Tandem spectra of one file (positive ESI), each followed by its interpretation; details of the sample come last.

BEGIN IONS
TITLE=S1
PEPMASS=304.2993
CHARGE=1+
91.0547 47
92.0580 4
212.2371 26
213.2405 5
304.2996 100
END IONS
Benzododecinium, CCCCCCCCCCCC[N+](C)(C)Cc1ccccc1 or a close isomer (C21H38N, [M]+). Class: Benzene and substituted derivatives. It comes off at 5.2 min.
Ranked candidates for C21H38N [M]+: 97% Benzododecinium, CCCCCCCCCCCC[N+](C)(C)Cc1ccccc1; 3% other
Annotated peaks: 91.0547 = C7H7+; 212.2371 = C14H30N+; 304.2996 = C21H38N+ precursor

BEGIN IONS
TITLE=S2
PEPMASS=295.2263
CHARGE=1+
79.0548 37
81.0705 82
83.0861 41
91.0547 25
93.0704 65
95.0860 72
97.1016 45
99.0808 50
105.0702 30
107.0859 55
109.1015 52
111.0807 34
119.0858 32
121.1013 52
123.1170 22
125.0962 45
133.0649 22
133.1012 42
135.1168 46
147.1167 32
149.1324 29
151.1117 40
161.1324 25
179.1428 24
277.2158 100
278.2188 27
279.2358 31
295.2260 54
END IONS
The ion is C18H31O3+. It comes off at 5.0 min.
Annotated peaks: 79.0548 = C6H7+; 81.0705 = C6H9+; 83.0861 = C6H11+; 91.0547 = C7H7+; 93.0704 = C7H9+; 95.0860 = C7H11+; 97.1016 = C7H13+; 99.0808 = C6H11O+; 105.0702 = C8H9+; 107.0859 = C8H11+; 109.1015 = C8H13+; 111.0807 = C7H11O+; 119.0858 = C9H11+; 121.1013 = C9H13+; 123.1170 = C9H15+; 125.0962 = C8H13O+; 133.0649 = C9H9O+; 135.1168 = C10H15+; 147.1167 = C11H15+; 149.1324 = C11H17+; 151.1117 = C10H15O+; 161.1324 = C12H17+; 179.1428 = C12H19O+; 277.2158 = C18H29O2+; 295.2260 = C18H31O3+ precursor

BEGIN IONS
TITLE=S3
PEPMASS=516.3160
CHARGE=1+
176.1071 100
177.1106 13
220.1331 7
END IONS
No annotation. It comes off at 4.8 min.

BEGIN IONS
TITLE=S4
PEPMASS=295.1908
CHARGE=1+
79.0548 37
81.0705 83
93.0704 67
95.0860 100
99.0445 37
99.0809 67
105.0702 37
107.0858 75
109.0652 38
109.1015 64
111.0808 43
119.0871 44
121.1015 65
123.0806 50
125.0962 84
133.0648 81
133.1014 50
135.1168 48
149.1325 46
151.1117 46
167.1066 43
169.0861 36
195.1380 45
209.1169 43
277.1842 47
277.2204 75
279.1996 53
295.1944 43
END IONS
Ion C17H27O4+, likely [M+H]+ of C17H26O4; structure open. It comes off at 4.4 min.
Annotated peaks: 79.0548 = C6H7+; 81.0705 = C6H9+; 93.0704 = C7H9+; 95.0860 = C7H11+; 99.0445 = C5H7O2+; 99.0809 = C6H11O+; 105.0702 = C8H9+; 107.0858 = C8H11+; 109.0652 = C7H9O+; 109.1015 = C8H13+; 111.0808 = C7H11O+; 121.1015 = C9H13+; 123.0806 = C8H11O+; 125.0962 = C8H13O+; 133.0648 = C9H9O+; 135.1168 = C10H15+; 149.1325 = C11H17+; 151.1117 = C10H15O+; 167.1066 = C10H15O2+; 169.0861 = C9H13O3+; 195.1380 = C12H19O2+; 209.1169 = C12H17O3+

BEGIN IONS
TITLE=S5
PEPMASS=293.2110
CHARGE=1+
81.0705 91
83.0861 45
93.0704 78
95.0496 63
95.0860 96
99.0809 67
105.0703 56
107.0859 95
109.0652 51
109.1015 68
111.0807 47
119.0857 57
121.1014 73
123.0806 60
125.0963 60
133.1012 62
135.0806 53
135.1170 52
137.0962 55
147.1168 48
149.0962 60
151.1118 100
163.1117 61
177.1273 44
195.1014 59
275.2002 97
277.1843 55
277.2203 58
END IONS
No annotation. It comes off at 4.6 min.

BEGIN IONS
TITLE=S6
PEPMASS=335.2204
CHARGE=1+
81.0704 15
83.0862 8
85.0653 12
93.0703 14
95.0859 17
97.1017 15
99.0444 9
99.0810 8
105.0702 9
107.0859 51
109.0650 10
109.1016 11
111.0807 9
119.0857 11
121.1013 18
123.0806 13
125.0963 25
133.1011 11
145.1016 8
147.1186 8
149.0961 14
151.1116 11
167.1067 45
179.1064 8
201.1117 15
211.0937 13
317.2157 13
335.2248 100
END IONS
Unknown. It comes off at 4.4 min.

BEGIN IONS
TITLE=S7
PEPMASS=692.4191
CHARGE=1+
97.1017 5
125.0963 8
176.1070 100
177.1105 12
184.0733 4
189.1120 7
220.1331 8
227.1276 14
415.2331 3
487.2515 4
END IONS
Unassigned. It comes off at 4.7 min.

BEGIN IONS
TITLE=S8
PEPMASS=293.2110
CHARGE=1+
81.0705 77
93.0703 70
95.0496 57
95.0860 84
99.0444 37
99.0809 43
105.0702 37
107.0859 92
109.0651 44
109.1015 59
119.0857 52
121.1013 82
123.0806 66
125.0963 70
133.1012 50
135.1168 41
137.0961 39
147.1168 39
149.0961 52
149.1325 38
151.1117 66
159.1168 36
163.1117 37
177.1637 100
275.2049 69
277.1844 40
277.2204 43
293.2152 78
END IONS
Not annotated. It comes off at 4.6 min.

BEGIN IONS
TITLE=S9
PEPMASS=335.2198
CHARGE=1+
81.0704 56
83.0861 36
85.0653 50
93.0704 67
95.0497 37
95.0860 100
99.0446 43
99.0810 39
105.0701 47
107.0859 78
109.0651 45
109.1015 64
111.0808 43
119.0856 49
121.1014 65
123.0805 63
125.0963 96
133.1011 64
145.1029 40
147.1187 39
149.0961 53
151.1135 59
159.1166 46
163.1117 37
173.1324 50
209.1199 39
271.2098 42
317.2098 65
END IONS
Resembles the [M+H-H2O]+ spectrum of FA 18:3;O2 (m/z 293.2111); the precursor differs by +C2H2O. That gives C20H31O4+. The formula is firmer than the structure. It comes off at 4.6 min.
Annotated peaks: 81.0704 = C6H9+; 83.0861 = C6H11+; 85.0653 = C5H9O+; 93.0704 = C7H9+; 95.0497 = C6H7O+; 95.0860 = C7H11+; 99.0446 = C5H7O2+; 105.0701 = C8H9+; 107.0859 = C8H11+; 109.0651 = C7H9O+; 109.1015 = C8H13+; 111.0808 = C7H11O+; 119.0856 = C9H11+; 121.1014 = C9H13+; 123.0805 = C8H11O+; 125.0963 = C8H13O+; 149.0961 = C10H13O+; 159.1166 = C12H15+; 163.1117 = C11H15O+; 317.2098 = C20H29O3+

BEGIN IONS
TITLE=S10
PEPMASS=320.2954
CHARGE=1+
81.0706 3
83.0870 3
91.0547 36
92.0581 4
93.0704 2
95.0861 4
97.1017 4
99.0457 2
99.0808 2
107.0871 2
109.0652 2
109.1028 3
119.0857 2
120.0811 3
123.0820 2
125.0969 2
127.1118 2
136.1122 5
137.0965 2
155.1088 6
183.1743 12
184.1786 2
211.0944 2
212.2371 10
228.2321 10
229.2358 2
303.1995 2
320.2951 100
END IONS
The ion is C21H38NO+. Class: Benzene and substituted derivatives. It comes off at 4.3 min.
Annotated peaks: 81.0706 = C6H9+; 91.0547 = C7H7+; 93.0704 = C7H9+; 95.0861 = C7H11+; 97.1017 = C7H13+; 99.0808 = C6H11O+; 109.0652 = C7H9O+; 119.0857 = C9H11+; 120.0811 = C8H10N+; 125.0969 = C8H13O+; 127.1118 = C8H15O+; 136.1122 = C9H14N+; 137.0965 = C9H13O+; 183.1743 = C12H23O+; 212.2371 = C14H30N+; 228.2321 = C14H30NO+; 320.2951 = C21H38NO+ precursor

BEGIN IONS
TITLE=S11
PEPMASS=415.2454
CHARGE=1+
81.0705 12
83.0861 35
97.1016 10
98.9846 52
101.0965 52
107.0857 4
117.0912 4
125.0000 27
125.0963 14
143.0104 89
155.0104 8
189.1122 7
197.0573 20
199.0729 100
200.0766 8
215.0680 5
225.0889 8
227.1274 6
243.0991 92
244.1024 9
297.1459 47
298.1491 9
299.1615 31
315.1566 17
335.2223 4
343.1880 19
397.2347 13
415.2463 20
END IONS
[M+H]+ of C18H39O8P; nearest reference CCCCOCCOP(=O)(OCCOCCCC)OCCOCCC(C)O, or a close isomer. It comes off at 4.5 min.
Annotated peaks: 81.0705 = C6H9+; 83.0861 = C6H11+; 98.9846 = H4O4P+; 101.0965 = C6H13O+; 117.0912 = C6H13O2+; 125.0000 = C2H6O4P+; 143.0104 = C2H8O5P+; 155.0104 = C3H8O5P+; 197.0573 = C6H14O5P+; 199.0729 = C6H16O5P+; 215.0680 = C6H16O6P+; 225.0889 = C8H18O5P+; 243.0991 = C8H20O6P+; 297.1459 = C12H26O6P+; 299.1615 = C12H28O6P+; 315.1566 = C12H28O7P+; 343.1880 = C14H32O7P+; 397.2347 = C18H38O7P+; 415.2463 = C18H40O8P+ precursor

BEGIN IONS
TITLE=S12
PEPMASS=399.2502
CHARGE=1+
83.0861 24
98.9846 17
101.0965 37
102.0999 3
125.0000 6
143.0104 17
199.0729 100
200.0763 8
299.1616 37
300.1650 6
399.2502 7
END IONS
Tri(butoxyethyl)phosphate, C18H39O7P, [M+H]+, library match (level 2). SMILES CCCCOCCOP(=O)(OCCOCCCC)OCCOCCCC. Belongs to Organic phosphoric acids and derivatives. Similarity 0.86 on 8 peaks. It comes off at 5.3 min.
Annotated peaks: 83.0861 = C6H11+; 98.9846 = H4O4P+; 101.0965 = C6H13O+ (piece *CCOCCCC); 125.0000 = C2H6O4P+; 143.0104 = C2H8O5P+; 199.0729 = C6H16O5P+; 299.1616 = C12H28O6P+ (piece *OP(=O)(OCCOCCCC)OCCOCCCC); 399.2502 = C18H40O7P+ precursor

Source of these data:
Sample origin: Homo sapiens
Acquired on: Q Exactive
Preparation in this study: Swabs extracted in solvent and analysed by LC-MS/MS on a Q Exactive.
Material: skin swab
Data set: MS Group 3 through 3
